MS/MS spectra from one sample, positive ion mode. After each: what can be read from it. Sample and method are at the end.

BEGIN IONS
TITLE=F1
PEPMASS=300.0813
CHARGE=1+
181.041 100
166.018 91
138.023 24
167.020 14
182.041 8
207.022 6 C9H7N2O2S+ (loss of C6H7N)
154.032 5 C7H8NOS+ (loss of C8H6N2O)
183.040 4
150.024 4
168.015 4
END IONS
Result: C15H13N3O2S, seen as [M+H]+; assigned to Frentizole, COc1ccc2nc(NC(=O)Nc3ccccc3)sc2c1. It comes off at 5.1 min.
Chance of each structure for C15H13N3O2S [M+H]+: Frentizole, COc1ccc2nc(NC(=O)Nc3ccccc3)sc2c1 1.00 | other 0.00

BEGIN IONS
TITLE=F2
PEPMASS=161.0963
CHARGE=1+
131.049 100 C9H7O+ (loss of C2H6)
103.056 95
105.070 68 C8H9+ (loss of C3H4O)
145.062 63
146.073 56
103.864 42
91.052 37 C7H7+ (loss of C4H6O)
121.064 34 C8H9O+ (loss of C3H4)
127.055 33 C10H7+ (loss of CH6O)
130.975 33
END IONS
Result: Ion formula C11H13O+; adduct and structure open. It comes off at 6.0 min.

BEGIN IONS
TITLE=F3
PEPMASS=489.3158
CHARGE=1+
265.060 100 C13H14O4P+
321.123 76 C17H22O4P+ (loss of C12H24)
377.185 72 C21H30O4P+ (loss of C8H16)
322.126 24
266.061 21
378.188 16
433.246 13 C25H38O4P+ (loss of C4H8)
189.027 11
147.113 10
379.182 5
END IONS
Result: Ion C29H46O4P+, likely [M+H]+ of C29H45O4P; structure open. It comes off at 8.2 min.
Chance of each structure for C29H45O4P [M+H]+: bis(2,4-ditert-butylphenyl) methyl phosphate, COP(=O)(Oc1ccc(C(C)(C)C)cc1C(C)(C)C)Oc1ccc(C(C)(C)C)cc1C(C)(C)C 0.30 | Cc1cc(C(C)(C)C)c(OP(=O)(O)Oc2ccc(C(C)(C)C)cc2C(C)(C)C)c(C(C)(C)C)c1 (in silico) 0.08 | other 0.62

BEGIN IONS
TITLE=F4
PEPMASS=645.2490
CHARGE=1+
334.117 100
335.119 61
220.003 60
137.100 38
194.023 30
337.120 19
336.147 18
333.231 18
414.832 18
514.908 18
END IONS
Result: C14H21N3O3S, seen as [2M+Na]+; assigned to tolazamide, Cc1ccc(S(=O)(=O)NC(=O)NN2CCCCCC2)cc1. Another ion of the same compound would help confirm this. It comes off at 4.6 min.

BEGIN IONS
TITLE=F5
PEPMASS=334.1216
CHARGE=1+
137.104 100 C6H14N2Na+ (loss of C8H7NO3S)
220.004 34 C8H7NNaO3S+ (loss of C6H14N2)
141.102 27 C7H13N2O+ (loss of C7H8NNaO2S)
237.998 23
272.911 23
87.003 22 C2H3N2S+
251.066 22
99.102 21
181.997 21 C4H5N3NaO2S+ (loss of C10H16O)
107.960 20
END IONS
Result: C14H21N3O3S, seen as [M+Na]+; assigned to tolazamide, Cc1ccc(S(=O)(=O)NC(=O)NN2CCCCCC2)cc1. It comes off at 4.6 min.
Chance of each structure for C14H21N3O3S [M+Na]+: tolazamide, Cc1ccc(S(=O)(=O)NC(=O)NN2CCCCCC2)cc1 1.00 | other 0.00

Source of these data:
Acquired on: maXis
Run type: standard
Dose: 10 µM
Extract: methanol
Data set: NIH Pharmacologically Active Library
